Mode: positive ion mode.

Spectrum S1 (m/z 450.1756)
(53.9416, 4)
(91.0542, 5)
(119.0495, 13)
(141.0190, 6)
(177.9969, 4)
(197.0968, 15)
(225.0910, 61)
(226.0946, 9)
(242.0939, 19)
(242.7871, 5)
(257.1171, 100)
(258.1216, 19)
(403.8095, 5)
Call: Ion C22H28NO9+, likely [M+NH4]+ of C22H24O9; structure open. tR 3.8 min.

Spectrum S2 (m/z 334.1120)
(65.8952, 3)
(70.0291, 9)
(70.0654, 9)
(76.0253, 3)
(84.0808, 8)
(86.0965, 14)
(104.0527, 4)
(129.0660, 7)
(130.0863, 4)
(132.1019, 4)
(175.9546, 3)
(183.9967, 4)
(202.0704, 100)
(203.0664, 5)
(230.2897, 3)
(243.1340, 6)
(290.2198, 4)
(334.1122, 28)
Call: Ion C12H17N5NaO5+, likely [M+Na]+ of C12H17N5O5; structure open. Class: Purine nucleosides. tR 0.6 min.
Ranked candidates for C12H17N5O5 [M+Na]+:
N2,N2-Dimethylguanosine, CN(C)c1nc2c(ncn2C2OC(CO)C(O)C2O)c(=O)[nH]1: 0.24
OCCNc1ncnc2c1ncn2C1OC(CO)C(O)C1O: 0.03
something else: 0.73

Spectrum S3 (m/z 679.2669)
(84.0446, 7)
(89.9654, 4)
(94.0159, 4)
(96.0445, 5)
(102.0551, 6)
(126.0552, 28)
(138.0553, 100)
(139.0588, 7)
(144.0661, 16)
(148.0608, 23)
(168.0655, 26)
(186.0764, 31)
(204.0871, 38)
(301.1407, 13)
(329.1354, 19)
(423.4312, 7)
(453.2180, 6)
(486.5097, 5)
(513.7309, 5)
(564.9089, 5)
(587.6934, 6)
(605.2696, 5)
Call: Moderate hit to (NAG)(anNAM)-Ae, CC(=O)NC1C(OC2C3COC(O3)C(NC(C)=O)C2OC(C)C(=O)NC(C)C(=O)NC(CCC(=O)O)C(=O)O)OC(CO)C(O)C1O; C27H42N4O16 as [M+H]+. The formula is firmer than the structure. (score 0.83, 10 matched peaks). tR 2.0 min.

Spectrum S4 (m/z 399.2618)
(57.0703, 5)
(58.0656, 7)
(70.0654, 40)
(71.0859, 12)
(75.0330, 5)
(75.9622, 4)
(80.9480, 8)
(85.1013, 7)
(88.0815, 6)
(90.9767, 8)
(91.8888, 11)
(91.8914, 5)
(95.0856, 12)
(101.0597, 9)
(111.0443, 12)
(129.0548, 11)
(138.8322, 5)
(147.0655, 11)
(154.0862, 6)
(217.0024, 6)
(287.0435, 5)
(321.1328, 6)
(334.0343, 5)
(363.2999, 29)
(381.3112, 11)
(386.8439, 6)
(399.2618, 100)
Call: Composition C22H36N2NaO3+; not identified further. Another ion of the same compound would help confirm this. tR 3.9 min.

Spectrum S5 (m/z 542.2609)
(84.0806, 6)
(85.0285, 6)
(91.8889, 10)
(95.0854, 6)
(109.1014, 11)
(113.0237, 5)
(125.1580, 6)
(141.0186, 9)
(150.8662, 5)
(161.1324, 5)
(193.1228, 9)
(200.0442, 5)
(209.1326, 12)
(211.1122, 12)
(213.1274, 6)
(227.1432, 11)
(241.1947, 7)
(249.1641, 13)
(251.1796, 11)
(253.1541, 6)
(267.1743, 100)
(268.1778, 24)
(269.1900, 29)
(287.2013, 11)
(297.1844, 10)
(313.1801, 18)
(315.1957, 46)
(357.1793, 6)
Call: Ion C26H40NO11+, likely [M+NH4]+ of C26H36O11; structure open. tR 3.3 min.

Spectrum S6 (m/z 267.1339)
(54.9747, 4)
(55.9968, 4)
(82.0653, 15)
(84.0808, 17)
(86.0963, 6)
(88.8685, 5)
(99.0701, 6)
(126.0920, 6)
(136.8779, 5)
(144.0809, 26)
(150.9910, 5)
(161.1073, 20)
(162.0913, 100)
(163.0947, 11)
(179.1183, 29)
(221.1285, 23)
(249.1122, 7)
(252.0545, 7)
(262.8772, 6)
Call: Ion C13H19N2O4+, likely [M+H]+ of C13H18N2O4; structure open. tR 2.6 min.
Ranked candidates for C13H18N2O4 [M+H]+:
CC(=O)NC(CCCCn1cccc1C=O)C(=O)O (in silico): 0.16
something else: 0.84

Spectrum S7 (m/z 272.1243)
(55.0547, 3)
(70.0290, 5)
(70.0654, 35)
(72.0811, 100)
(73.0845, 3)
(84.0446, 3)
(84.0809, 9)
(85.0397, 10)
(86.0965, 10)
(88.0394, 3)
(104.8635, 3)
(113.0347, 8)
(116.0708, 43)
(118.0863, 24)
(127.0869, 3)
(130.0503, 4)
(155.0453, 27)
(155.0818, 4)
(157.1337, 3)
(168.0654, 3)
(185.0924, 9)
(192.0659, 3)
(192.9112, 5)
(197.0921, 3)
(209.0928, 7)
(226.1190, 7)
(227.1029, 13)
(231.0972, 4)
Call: Composition C11H18N3O5+; not identified further. tR 0.6 min.

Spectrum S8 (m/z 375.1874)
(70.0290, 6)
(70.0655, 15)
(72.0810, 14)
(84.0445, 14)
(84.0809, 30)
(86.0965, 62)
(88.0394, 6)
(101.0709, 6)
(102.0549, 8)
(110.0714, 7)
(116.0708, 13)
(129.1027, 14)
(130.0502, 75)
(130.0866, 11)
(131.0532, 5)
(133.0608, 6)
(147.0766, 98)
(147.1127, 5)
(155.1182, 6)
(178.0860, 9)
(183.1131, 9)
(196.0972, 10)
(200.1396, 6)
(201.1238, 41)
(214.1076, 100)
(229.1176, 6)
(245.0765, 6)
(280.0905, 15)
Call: Ion C15H27N4O7+, likely [M+H]+ of C15H26N4O7; structure open. tR 0.5 min.

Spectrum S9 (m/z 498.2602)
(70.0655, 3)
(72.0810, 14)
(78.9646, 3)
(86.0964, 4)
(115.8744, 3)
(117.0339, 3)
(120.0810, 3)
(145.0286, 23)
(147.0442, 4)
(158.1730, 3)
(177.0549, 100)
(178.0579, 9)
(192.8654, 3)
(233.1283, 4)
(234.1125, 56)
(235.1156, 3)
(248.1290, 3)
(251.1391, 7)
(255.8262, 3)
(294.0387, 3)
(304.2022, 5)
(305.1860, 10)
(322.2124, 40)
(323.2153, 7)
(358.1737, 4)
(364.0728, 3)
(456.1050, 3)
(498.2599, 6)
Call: Formula C27H35N3O6, ion [M+H]+. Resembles Di-feruloyl-spermidine (COc1cc(C=CC(=O)NCCCCNCCCNC(=O)C=Cc2ccc(O)c(OC)c2)ccc1O) but not peak for peak; possibly an isomer. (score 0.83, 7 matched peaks). tR 2.9 min.

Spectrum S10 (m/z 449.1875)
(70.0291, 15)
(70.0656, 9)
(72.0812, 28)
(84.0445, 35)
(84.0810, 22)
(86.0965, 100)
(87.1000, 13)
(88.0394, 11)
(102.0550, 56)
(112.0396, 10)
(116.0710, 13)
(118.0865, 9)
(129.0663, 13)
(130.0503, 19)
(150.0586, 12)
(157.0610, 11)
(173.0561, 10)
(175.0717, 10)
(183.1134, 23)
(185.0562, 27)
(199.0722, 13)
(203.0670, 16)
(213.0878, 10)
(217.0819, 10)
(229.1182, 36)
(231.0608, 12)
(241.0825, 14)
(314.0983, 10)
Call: Ion C17H29N4O10+, likely [M+H]+ of C17H28N4O10; structure open. tR 0.5 min.

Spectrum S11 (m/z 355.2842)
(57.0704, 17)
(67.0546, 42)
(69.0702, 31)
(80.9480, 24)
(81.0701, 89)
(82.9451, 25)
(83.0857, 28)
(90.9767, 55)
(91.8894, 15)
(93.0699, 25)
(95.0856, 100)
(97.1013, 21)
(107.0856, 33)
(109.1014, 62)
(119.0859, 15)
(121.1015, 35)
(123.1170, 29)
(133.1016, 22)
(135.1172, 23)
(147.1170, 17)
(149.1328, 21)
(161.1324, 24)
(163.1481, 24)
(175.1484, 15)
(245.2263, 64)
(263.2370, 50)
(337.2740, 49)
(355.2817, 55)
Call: [M+H]+ of C21H38O4. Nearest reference: MG 18:2; the fit is partial. Double-bond position and branching are not determined. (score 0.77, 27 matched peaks). tR 6.3 min.

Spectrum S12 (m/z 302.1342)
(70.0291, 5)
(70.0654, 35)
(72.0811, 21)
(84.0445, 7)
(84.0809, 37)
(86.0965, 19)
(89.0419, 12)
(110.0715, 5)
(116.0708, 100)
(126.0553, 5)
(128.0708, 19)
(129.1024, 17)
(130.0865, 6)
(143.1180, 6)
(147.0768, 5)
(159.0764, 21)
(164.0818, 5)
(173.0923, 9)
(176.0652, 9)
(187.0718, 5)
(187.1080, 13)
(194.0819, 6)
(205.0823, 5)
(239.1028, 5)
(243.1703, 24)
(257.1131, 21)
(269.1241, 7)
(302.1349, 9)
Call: Ion C12H20N3O6+, likely [M+H]+ of C12H19N3O6; structure open. tR 0.4 min.
Ranked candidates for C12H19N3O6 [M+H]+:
Asp-Ala-Pro, CC(NC(=O)C(N)CC(=O)O)C(=O)N1CCCC1C(=O)O: 0.47
something else: 0.53

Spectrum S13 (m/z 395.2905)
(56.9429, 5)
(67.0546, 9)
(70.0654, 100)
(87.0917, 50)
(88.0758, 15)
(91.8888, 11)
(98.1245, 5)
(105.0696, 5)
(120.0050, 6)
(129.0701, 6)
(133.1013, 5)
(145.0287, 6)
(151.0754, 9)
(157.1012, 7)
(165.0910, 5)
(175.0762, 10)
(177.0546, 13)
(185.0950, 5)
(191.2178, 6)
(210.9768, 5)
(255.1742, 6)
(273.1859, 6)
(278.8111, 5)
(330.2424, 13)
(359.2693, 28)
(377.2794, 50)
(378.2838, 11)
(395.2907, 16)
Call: Ion C22H39N2O4+, likely [M+H]+ of C22H38N2O4; structure open. tR 3.8 min.

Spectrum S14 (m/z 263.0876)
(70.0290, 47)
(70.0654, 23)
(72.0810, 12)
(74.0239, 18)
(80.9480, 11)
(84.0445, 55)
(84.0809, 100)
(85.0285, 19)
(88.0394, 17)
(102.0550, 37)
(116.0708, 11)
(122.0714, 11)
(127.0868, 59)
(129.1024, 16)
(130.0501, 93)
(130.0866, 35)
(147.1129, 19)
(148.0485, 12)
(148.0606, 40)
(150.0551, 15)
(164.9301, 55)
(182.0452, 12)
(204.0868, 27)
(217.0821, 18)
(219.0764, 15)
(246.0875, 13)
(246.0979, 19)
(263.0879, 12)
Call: Composition C9H15N2O7+; not identified further. tR 0.3 min.

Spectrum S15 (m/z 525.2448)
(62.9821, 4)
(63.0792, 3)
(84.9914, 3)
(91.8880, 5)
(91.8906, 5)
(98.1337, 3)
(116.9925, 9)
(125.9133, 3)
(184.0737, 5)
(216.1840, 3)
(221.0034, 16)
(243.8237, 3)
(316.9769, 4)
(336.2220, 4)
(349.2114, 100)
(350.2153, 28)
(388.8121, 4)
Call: Not annotated. tR 5.5 min.

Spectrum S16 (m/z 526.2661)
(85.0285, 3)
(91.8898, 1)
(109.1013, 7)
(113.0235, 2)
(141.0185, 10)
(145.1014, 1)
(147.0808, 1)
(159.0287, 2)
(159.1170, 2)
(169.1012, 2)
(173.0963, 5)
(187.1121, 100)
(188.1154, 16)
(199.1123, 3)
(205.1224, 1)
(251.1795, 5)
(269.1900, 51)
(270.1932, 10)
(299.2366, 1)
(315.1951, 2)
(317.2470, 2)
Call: Unknown. tR 3.4 min.

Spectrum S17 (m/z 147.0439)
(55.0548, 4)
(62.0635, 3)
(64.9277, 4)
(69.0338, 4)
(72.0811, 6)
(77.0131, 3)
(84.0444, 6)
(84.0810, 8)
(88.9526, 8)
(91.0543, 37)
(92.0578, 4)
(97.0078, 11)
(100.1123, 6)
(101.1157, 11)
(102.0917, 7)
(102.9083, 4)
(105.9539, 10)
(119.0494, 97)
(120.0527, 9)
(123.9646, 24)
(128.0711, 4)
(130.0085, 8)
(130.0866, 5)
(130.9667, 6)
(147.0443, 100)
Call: Composition C9H7O2+; not identified further. tR 2.8 min.

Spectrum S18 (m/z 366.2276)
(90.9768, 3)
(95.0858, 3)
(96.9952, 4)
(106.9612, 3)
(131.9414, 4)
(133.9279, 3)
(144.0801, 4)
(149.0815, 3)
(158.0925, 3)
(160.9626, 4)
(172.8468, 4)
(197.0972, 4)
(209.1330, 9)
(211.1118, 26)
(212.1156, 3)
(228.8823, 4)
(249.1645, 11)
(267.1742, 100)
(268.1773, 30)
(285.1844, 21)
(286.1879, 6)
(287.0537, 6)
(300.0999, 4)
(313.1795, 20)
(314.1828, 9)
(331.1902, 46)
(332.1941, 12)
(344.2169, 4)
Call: Ion C20H32NO5+, likely [M+NH4]+ of C20H28O5; structure open. tR 3.5 min.

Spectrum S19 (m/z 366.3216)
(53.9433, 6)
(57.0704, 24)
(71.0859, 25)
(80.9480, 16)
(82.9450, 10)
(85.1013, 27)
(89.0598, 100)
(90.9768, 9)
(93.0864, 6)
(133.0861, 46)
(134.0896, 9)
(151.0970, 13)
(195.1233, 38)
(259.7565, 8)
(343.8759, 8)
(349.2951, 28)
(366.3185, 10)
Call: Ion C19H44NO5+, likely [M+NH4]+ of C19H40O5; structure open. tR 5.7 min.
Ranked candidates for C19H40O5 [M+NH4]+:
2-[2-[2-(2-undecoxyethoxy)ethoxy]ethoxy]ethanol, CCCCCCCCCCCOCCOCCOCCOCCO: 0.50
2-[2-[2-[2-(9-methyldecoxy)ethoxy]ethoxy]ethoxy]ethanol, CC(C)CCCCCCCCOCCOCCOCCOCCO: 0.04
something else: 0.46

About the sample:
Species: Mus musculus
MS platform: Q Exactive
Preparation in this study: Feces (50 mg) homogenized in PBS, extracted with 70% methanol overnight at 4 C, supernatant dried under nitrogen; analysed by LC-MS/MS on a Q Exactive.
Material: feces
Treatment: mono-colonized with Campylobacter jejuni
Project: Mono-Colonized GF Reporter Mice
